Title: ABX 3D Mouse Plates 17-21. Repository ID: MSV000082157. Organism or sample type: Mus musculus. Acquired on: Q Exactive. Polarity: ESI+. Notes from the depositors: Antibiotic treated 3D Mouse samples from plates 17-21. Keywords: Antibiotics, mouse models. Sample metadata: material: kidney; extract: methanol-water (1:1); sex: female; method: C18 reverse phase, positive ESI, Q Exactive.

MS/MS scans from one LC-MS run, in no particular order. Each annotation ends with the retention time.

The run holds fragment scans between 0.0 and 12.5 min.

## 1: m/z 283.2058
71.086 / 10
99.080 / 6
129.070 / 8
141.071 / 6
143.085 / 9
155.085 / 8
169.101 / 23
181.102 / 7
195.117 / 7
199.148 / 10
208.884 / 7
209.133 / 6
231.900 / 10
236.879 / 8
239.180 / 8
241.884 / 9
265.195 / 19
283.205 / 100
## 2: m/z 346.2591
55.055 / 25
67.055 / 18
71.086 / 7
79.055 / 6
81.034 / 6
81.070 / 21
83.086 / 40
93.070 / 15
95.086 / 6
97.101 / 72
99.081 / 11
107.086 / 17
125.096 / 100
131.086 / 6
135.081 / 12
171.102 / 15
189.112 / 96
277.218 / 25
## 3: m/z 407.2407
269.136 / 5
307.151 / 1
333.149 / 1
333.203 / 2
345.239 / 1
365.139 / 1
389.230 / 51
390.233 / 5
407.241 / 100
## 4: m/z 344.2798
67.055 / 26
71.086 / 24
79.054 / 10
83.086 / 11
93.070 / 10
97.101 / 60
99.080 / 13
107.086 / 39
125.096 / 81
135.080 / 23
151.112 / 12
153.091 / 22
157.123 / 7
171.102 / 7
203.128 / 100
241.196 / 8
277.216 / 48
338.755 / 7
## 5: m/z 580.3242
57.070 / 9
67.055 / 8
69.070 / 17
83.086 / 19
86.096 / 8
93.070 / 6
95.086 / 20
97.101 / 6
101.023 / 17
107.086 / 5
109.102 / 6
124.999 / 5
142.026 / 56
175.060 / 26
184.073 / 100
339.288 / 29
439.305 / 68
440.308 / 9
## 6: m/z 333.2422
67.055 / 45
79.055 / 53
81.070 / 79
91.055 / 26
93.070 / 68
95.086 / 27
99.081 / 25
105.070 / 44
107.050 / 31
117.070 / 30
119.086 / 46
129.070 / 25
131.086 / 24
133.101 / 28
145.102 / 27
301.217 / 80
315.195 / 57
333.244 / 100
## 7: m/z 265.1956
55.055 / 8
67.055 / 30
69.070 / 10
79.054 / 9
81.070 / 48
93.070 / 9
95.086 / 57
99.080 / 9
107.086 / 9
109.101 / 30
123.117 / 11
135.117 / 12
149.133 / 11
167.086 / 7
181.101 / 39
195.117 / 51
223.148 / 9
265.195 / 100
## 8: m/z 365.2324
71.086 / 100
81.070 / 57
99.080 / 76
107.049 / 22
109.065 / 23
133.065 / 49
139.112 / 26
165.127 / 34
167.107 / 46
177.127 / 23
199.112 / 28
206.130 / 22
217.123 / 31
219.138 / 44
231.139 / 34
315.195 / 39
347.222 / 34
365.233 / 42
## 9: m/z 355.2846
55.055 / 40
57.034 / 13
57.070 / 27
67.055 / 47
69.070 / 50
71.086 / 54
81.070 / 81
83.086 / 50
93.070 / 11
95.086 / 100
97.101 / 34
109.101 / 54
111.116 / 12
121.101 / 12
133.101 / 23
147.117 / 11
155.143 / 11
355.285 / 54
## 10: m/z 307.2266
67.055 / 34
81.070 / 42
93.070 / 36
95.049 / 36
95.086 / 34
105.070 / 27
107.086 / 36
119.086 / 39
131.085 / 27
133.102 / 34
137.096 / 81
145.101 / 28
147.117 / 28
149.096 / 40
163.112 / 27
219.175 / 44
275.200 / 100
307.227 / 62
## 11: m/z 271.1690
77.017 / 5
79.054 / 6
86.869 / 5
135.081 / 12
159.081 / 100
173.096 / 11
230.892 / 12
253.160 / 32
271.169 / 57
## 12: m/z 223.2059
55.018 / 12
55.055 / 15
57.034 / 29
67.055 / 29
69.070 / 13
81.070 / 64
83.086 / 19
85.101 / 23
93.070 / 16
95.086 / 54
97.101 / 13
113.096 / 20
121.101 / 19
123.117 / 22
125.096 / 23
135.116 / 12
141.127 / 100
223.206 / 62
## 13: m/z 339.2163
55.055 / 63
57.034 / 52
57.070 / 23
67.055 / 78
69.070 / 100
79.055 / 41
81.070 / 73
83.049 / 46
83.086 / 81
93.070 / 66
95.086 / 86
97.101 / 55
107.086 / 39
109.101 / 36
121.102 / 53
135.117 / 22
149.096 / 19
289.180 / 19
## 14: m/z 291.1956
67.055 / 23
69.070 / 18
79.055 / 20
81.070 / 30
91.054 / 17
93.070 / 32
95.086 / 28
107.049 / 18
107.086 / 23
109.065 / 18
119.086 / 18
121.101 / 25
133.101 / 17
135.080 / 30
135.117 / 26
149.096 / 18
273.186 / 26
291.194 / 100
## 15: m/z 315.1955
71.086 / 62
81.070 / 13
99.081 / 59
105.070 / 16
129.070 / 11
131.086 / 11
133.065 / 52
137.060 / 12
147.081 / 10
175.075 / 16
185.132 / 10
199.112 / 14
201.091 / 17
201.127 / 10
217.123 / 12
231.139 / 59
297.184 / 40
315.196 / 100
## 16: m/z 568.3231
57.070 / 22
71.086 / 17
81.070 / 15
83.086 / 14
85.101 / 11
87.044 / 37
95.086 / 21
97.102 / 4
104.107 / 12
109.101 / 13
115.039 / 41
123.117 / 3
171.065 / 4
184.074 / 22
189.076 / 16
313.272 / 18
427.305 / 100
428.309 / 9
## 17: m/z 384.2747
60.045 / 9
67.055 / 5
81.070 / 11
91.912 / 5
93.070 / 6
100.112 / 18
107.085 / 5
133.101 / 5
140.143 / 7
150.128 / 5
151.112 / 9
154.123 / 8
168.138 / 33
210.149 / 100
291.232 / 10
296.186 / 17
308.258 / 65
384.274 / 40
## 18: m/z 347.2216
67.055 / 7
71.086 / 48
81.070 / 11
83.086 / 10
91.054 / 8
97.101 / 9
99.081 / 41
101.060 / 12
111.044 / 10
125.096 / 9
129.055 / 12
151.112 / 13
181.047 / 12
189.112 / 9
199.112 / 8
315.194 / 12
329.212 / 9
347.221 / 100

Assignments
1 (283.2058): Ion formula C20H27O+; adduct and structure open. Confidence 0.98. Observed at 6.63 min.
Peak formulas, by exact mass: m/z 283.205 C20H27O+ (precursor) | m/z 265.195 C20H25+ | m/z 239.180 C18H23+ | m/z 209.133 C16H17+ | m/z 199.148 C15H19+ | m/z 195.117 C15H15+ | m/z 181.102 C14H13+ | m/z 169.101 C13H13+ | m/z 143.085 C11H11+ | m/z 141.071 C11H9+ | m/z 129.070 C10H9+ | m/z 99.080 C6H11O+ | m/z 71.086 C5H11+
2 (346.2591): Ion formula C18H36NO5+; adduct and structure open. Confidence 0.91. Observed at 5.81 min.
Peak formulas, by exact mass: m/z 189.112 C9H17O4+ | m/z 171.102 C9H15O3+ | m/z 135.081 C9H11O+ | m/z 131.086 C10H11+ | m/z 125.096 C8H13O+ | m/z 107.086 C8H11+ | m/z 99.081 C6H11O+ | m/z 97.101 C7H13+ | m/z 95.086 C7H11+ | m/z 93.070 C7H9+ | m/z 83.086 C6H11+ | m/z 81.070 C6H9+ | m/z 81.034 C5H5O+ | m/z 79.055 C6H7+ | m/z 71.086 C5H11+ | m/z 67.055 C5H7+ | m/z 55.055 C4H7+
3 (407.2407): Likely formula C21H36O6 ([M+Na]+, ion C21H36NaO6+). Observed at 5.89 min.
Peak formulas, by exact mass: m/z 407.241 C21H36NaO6+ (precursor) | m/z 389.230 C21H34NaO5+ | m/z 333.203 C18H30NaO4+ | m/z 269.136 C12H22NaO5+
4 (344.2798): Tentative composition C19H38NO4+. Observed at 6.24 min.
Peak formulas, by exact mass: m/z 277.216 C18H29O2+ | m/z 203.128 C10H19O4+ | m/z 171.102 C9H15O3+ | m/z 157.123 C9H17O2+ | m/z 153.091 C9H13O2+ | m/z 151.112 C10H15O+ | m/z 135.080 C9H11O+ | m/z 125.096 C8H13O+ | m/z 107.086 C8H11+ | m/z 99.080 C6H11O+ | m/z 97.101 C7H13+ | m/z 93.070 C7H9+ | m/z 83.086 C6H11+ | m/z 79.054 C6H7+ | m/z 71.086 C5H11+ | m/z 67.055 C5H7+
5 (580.3242): Ion formula C27H51NO10P+; adduct and structure open. Observed at 6.49 min.
Peak formulas, by exact mass: m/z 439.305 C25H43O6+ | m/z 184.073 C5H15NO4P+ | m/z 175.060 C7H11O5+ | m/z 142.026 C2H9NO4P+ | m/z 124.999 C2H6O4P+ | m/z 109.102 C8H13+ | m/z 107.086 C8H11+ | m/z 101.023 C4H5O3+ | m/z 97.101 C7H13+ | m/z 95.086 C7H11+ | m/z 93.070 C7H9+ | m/z 86.096 C5H12N+ | m/z 83.086 C6H11+ | m/z 69.070 C5H9+ | m/z 67.055 C5H7+ | m/z 57.070 C4H9+
6 (333.2422): Ion formula C21H33O3+; adduct and structure open. Confidence 1.00. Observed at 6.55 min.
Peak formulas, by exact mass: m/z 333.244 C21H33O3+ (precursor) | m/z 301.217 C20H29O2+ | m/z 145.102 C11H13+ | m/z 133.101 C10H13+ | m/z 131.086 C10H11+ | m/z 129.070 C10H9+ | m/z 119.086 C9H11+ | m/z 117.070 C9H9+ | m/z 107.050 C7H7O+ | m/z 105.070 C8H9+ | m/z 99.081 C6H11O+ | m/z 95.086 C7H11+ | m/z 93.070 C7H9+ | m/z 91.055 C7H7+ | m/z 81.070 C6H9+ | m/z 79.055 C6H7+ | m/z 67.055 C5H7+
7 (265.1956): Ion formula C20H25+; adduct and structure open. Confidence 1.00. Observed at 6.77 min.
Peak formulas, by exact mass: m/z 265.195 C20H25+ (precursor) | m/z 223.148 C17H19+ | m/z 195.117 C15H15+ | m/z 181.101 C14H13+ | m/z 167.086 C13H11+ | m/z 149.133 C11H17+ | m/z 135.117 C10H15+ | m/z 123.117 C9H15+ | m/z 109.101 C8H13+ | m/z 107.086 C8H11+ | m/z 95.086 C7H11+ | m/z 93.070 C7H9+ | m/z 81.070 C6H9+ | m/z 79.054 C6H7+ | m/z 69.070 C5H9+ | m/z 67.055 C5H7+ | m/z 55.055 C4H7+
8 (365.2324): Ion formula C21H33O5+; adduct and structure open. Confidence 0.99. Observed at 6.38 min.
Peak formulas, by exact mass: m/z 365.233 C21H33O5+ (precursor) | m/z 347.222 C21H31O4+ | m/z 315.195 C20H27O3+ | m/z 231.139 C15H19O2+ | m/z 219.138 C14H19O2+ | m/z 217.123 C14H17O2+ | m/z 206.130 C13H18O2+• | m/z 199.112 C14H15O+ | m/z 177.127 C12H17O+ | m/z 167.107 C10H15O2+ | m/z 165.127 C11H17O+ | m/z 139.112 C9H15O+ | m/z 133.065 C9H9O+ | m/z 109.065 C7H9O+ | m/z 107.049 C7H7O+ | m/z 99.080 C6H11O+ | m/z 81.070 C6H9+ | m/z 71.086 C5H11+
9 (355.2846): Ion formula C21H39O4+; adduct and structure open. Confidence 1.00. Observed at 6.71 min.
Peak formulas, by exact mass: m/z 355.285 C21H39O4+ (precursor) | m/z 155.143 C10H19O+ | m/z 147.117 C11H15+ | m/z 133.101 C10H13+ | m/z 121.101 C9H13+ | m/z 111.116 C8H15+ | m/z 109.101 C8H13+ | m/z 97.101 C7H13+ | m/z 95.086 C7H11+ | m/z 93.070 C7H9+ | m/z 83.086 C6H11+ | m/z 81.070 C6H9+ | m/z 71.086 C5H11+ | m/z 69.070 C5H9+ | m/z 67.055 C5H7+ | m/z 57.070 C4H9+ | m/z 57.034 C3H5O+ | m/z 55.055 C4H7+
10 (307.2266): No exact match. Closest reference: FA 18:3;O2 ([M+H-H2O]+ 293.2111), shifted by +14.0157 (+CH2). Ion formula C19H31O3+. Reads as one more CH2 (methylated form or homolog). The formula is firmer than the structure. Observed at 6.31 min.
Peak formulas, by exact mass: m/z 307.227 C19H31O3+ (precursor) | m/z 275.200 C18H27O2+ | m/z 163.112 C11H15O+ | m/z 149.096 C10H13O+ | m/z 147.117 C11H15+ | m/z 145.101 C11H13+ | m/z 137.096 C9H13O+ | m/z 133.102 C10H13+ | m/z 131.085 C10H11+ | m/z 119.086 C9H11+ | m/z 107.086 C8H11+ | m/z 105.070 C8H9+ | m/z 95.086 C7H11+ | m/z 95.049 C6H7O+ | m/z 93.070 C7H9+ | m/z 81.070 C6H9+ | m/z 67.055 C5H7+
11 (271.1690): Ion formula C18H23O2+; adduct and structure open. Confidence 0.99. Observed at 5.81 min.
Peak formulas, by exact mass: m/z 271.169 C18H23O2+ (precursor) | m/z 253.160 C18H21O+ | m/z 173.096 C12H13O+ | m/z 159.081 C11H11O+ | m/z 135.081 C9H11O+ | m/z 79.054 C6H7+
12 (223.2059): Ion formula C15H27O+; adduct and structure open. Confidence 1.00. Observed at 6.13 min.
Peak formulas, by exact mass: m/z 223.206 C15H27O+ (precursor) | m/z 141.127 C9H17O+ | m/z 135.116 C10H15+ | m/z 125.096 C8H13O+ | m/z 123.117 C9H15+ | m/z 121.101 C9H13+ | m/z 113.096 C7H13O+ | m/z 97.101 C7H13+ | m/z 95.086 C7H11+ | m/z 93.070 C7H9+ | m/z 85.101 C6H13+ | m/z 83.086 C6H11+ | m/z 81.070 C6H9+ | m/z 69.070 C5H9+ | m/z 67.055 C5H7+ | m/z 57.034 C3H5O+ | m/z 55.055 C4H7+ | m/z 55.018 C3H3O+
13 (339.2163): Ion formula C19H31O5+; adduct and structure open. Confidence 0.99. Observed at 6.21 min.
Peak formulas, by exact mass: m/z 289.180 C18H25O3+ | m/z 149.096 C10H13O+ | m/z 135.117 C10H15+ | m/z 121.102 C9H13+ | m/z 109.101 C8H13+ | m/z 107.086 C8H11+ | m/z 97.101 C7H13+ | m/z 95.086 C7H11+ | m/z 93.070 C7H9+ | m/z 83.086 C6H11+ | m/z 83.049 C5H7O+ | m/z 81.070 C6H9+ | m/z 79.055 C6H7+ | m/z 69.070 C5H9+ | m/z 67.055 C5H7+ | m/z 57.070 C4H9+ | m/z 57.034 C3H5O+ | m/z 55.055 C4H7+
14 (291.1956): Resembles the [M+H]+ spectrum of FA 18:4 (m/z 277.2162); the precursor differs by +O -H2. Formula C18H26O3, [M+H]+. Most simply CH2 oxidized to a carbonyl, position undetermined. The scaffold is a hypothesis. Observed at 5.51 min.
Peak formulas, by exact mass: m/z 291.194 C18H27O3+ (precursor) | m/z 273.186 C18H25O2+ | m/z 149.096 C10H13O+ | m/z 135.117 C10H15+ | m/z 135.080 C9H11O+ | m/z 133.101 C10H13+ | m/z 121.101 C9H13+ | m/z 119.086 C9H11+ | m/z 109.065 C7H9O+ | m/z 107.086 C8H11+ | m/z 107.049 C7H7O+ | m/z 95.086 C7H11+ | m/z 93.070 C7H9+ | m/z 91.054 C7H7+ | m/z 81.070 C6H9+ | m/z 79.055 C6H7+ | m/z 69.070 C5H9+ | m/z 67.055 C5H7+
15 (315.1955): Ion formula C20H27O3+; adduct and structure open. Confidence 0.99. Observed at 5.56 min.
Peak formulas, by exact mass: m/z 315.196 C20H27O3+ (precursor) | m/z 297.184 C20H25O2+ | m/z 231.139 C15H19O2+ | m/z 217.123 C14H17O2+ | m/z 201.127 C14H17O+ | m/z 201.091 C13H13O2+ | m/z 199.112 C14H15O+ | m/z 185.132 C14H17+ | m/z 175.075 C11H11O2+ | m/z 147.081 C10H11O+ | m/z 137.060 C8H9O2+ | m/z 133.065 C9H9O+ | m/z 131.086 C10H11+ | m/z 129.070 C10H9+ | m/z 105.070 C8H9+ | m/z 99.081 C6H11O+ | m/z 81.070 C6H9+ | m/z 71.086 C5H11+
16 (568.3231): Ion formula C26H51NO10P+; adduct and structure open. Observed at 6.36 min.
Peak formulas, by exact mass: m/z 427.305 C24H43O6+ | m/z 189.076 C8H13O5+ | m/z 184.074 C5H15NO4P+ | m/z 115.039 C5H7O3+ | m/z 109.101 C8H13+ | m/z 104.107 C5H14NO+ | m/z 95.086 C7H11+ | m/z 87.044 C4H7O2+ | m/z 85.101 C6H13+ | m/z 83.086 C6H11+ | m/z 81.070 C6H9+ | m/z 71.086 C5H11+ | m/z 57.070 C4H9+
17 (384.2747): Ion formula C21H38NO5+; adduct and structure open. Confidence 0.96. Observed at 6.76 min.
Peak formulas, by exact mass: m/z 384.274 C21H38NO5+ (precursor) | m/z 308.258 C19H34NO2+ | m/z 296.186 C16H26NO4+ | m/z 291.232 C19H31O2+ | m/z 210.149 C12H20NO2+ | m/z 168.138 C10H18NO+ | m/z 154.123 C9H16NO+ | m/z 151.112 C10H15O+ | m/z 150.128 C10H16N+ | m/z 140.143 C9H18N+ | m/z 133.101 C10H13+ | m/z 107.085 C8H11+ | m/z 100.112 C6H14N+ | m/z 93.070 C7H9+ | m/z 81.070 C6H9+ | m/z 67.055 C5H7+ | m/z 60.045 C2H6NO+
18 (347.2216): Ion formula C21H31O4+; adduct and structure open. Observed at 5.88 min.
Peak formulas, by exact mass: m/z 347.221 C21H31O4+ (precursor) | m/z 329.212 C21H29O3+ | m/z 199.112 C14H15O+ | m/z 189.112 C9H17O4+ | m/z 151.112 C10H15O+ | m/z 129.055 C6H9O3+ | m/z 125.096 C8H13O+ | m/z 111.044 C6H7O2+ | m/z 101.060 C5H9O2+ | m/z 99.081 C6H11O+ | m/z 97.101 C7H13+ | m/z 91.054 C7H7+ | m/z 83.086 C6H11+ | m/z 81.070 C6H9+ | m/z 71.086 C5H11+ | m/z 67.055 C5H7+
